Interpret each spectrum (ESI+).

Scan(Title=1, Pepmass=220.1546, ChargeState="1+", ms2=[(79.0540, 115, "C6H7+ (loss of C4H15NO4)"), (81.0697, 81, "C6H9+ (loss of C4H13NO4)"), (83.0488, 213, "C5H7O+ (loss of C5H15NO3)"), (91.0545, 226, "C7H7+ (loss of C3H15NO4)"), (93.0703, 268, "C7H9+ (loss of C3H13NO4)"), (95.0858, 62, "C7H11+ (loss of C3H11NO4)"), (105.0450, 86), (107.0858, 867, "C8H11+ (loss of C2H11NO4)"), (121.1015, 884, "C9H13+ (loss of CH9NO4)"), (122.1046, 58), (139.1121, 637, "C9H15O+ (loss of CH7NO3)"), (149.0961, 634, "C10H13O+ (loss of H9NO3)"), (167.1072, 999, "C10H15O2+ (loss of 2 H2O + NH3)"), (168.1118, 61)])
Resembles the [M+NH4]+ spectrum of 2-(6-hydroxyhexyl)-3-methylidenebutanedioic acid (C=C(C(=O)O)C(CCCCCCO)C(=O)O, m/z 248.1492); the precursor differs by -CO. Formula C10H18O4, [M+NH4]+. The link is tentative. Retention 2.9 min.

Scan(Title=2, Pepmass=218.0927, ChargeState="1+", ms2=[(92.0486, 61, "C6H6N+ (loss of C5H6N2O2)"), (105.0428, 21), (120.0443, 37), (130.0413, 25), (132.0440, 34), (167.1100, 24), (173.0707, 203, "C10H9N2O+ (loss of CH3NO)"), (201.0658, 999, "C11H9N2O2+ (loss of NH3)"), (202.0700, 111)])
Likely formula C11H11N3O2 ([M+H]+, ion C11H12N3O2+). Retention 3.0 min.
Chance of each structure for C11H11N3O2 [M+H]+: 3-(4-oxo-3H-quinazolin-2-yl)propanamide, NC(=O)CCc1nc2ccccc2c(=O)[nH]1 (19%) | not listed (81%)

Scan(Title=3, Pepmass=258.1158, ChargeState="1+", ms2=[(91.0544, 119, "C7H7+ (loss of C5H13NO3S)"), (93.0699, 85, "C7H9+ (loss of C5H11NO3S)"), (95.0493, 37), (103.0543, 197, "C8H7+ (loss of C4H13NO3S)"), (105.0448, 35), (121.0649, 999, "C8H9O+ (loss of C4H11NO2S)"), (122.0680, 57), (138.0913, 150, "C8H12NO+ (loss of C4H8O2S)"), (180.1017, 446, "C10H14NO2+ (loss of C2H6OS)"), (181.1050, 38)])
Ion formula C12H20NO3S+; adduct and structure open. Retention 3.1 min.

Scan(Title=4, Pepmass=203.1181, ChargeState="1+", ms2=[(54.0328, 20, "C3H4N+ (loss of C9H11NO)"), (78.9765, 18), (81.0449, 225, "C4H5N2+ (loss of C8H10O)"), (91.0540, 92, "C7H7+ (loss of C5H8N2O)"), (125.0714, 230, "C6H9N2O+ (loss of C6H6)"), (159.0910, 71, "C10H11N2+ (loss of C2H4O)"), (203.1182, 999, "C12H15N2O+ (precursor)")])
Likely formula C12H14N2O ([M+H]+, ion C12H15N2O+). Retention 3.2 min.

Scan(Title=5, Pepmass=227.1391, ChargeState="1+", ms2=[(68.0498, 31, "C4H6N+ (loss of C7H13NO3)"), (72.0444, 11, "C3H6NO+ (loss of C8H13NO2)"), (86.0602, 315, "C4H8NO+ (loss of C7H11NO2)"), (86.0966, 60, "C5H12N+ (loss of C6H7NO3)"), (114.0545, 52, "C5H8NO2+ (loss of C6H11NO)"), (114.0914, 49, "C6H12NO+ (loss of C5H7NO2)"), (136.1117, 45, "C9H14N+ (loss of C2H5NO3)"), (143.0808, 14, "C6H11N2O2+ (loss of C5H8O)"), (153.1386, 24, "C9H17N2+ (loss of C2H2O3)"), (170.0690, 12), (181.1342, 9, "C10H17N2O+ (loss of CH2O2)"), (199.1439, 115, "C10H19N2O2+ (loss of CO)"), (200.1467, 8), (227.1389, 999, "C11H19N2O3+ (precursor)")])
Neutral formula C11H18N2O3 ([M+H]+); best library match cyclo(L-Leu-L-4-Hyp), SMILES CC(C)CC1NC(=O)C2CC(O)CN2C1=O. No standard was run, so an isomer is possible. Retention 3.3 min.

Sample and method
Source: Streptomyces sp. BRA-346
MS platform: ESI-qQTOF Impact II
Sample metadata: extract: ethyl acetate crude extract; method: positive mode UPLC-MS/MS; medium: A1
Data set: Streptomyces sp. BRA-346 CultureMediaVariation
Keywords: Marine Bacteria, Epoxyketone peptides, Proteasome inhibitors, Lipopeptides, Metabolomics, NP3_MS_Workflow
Repository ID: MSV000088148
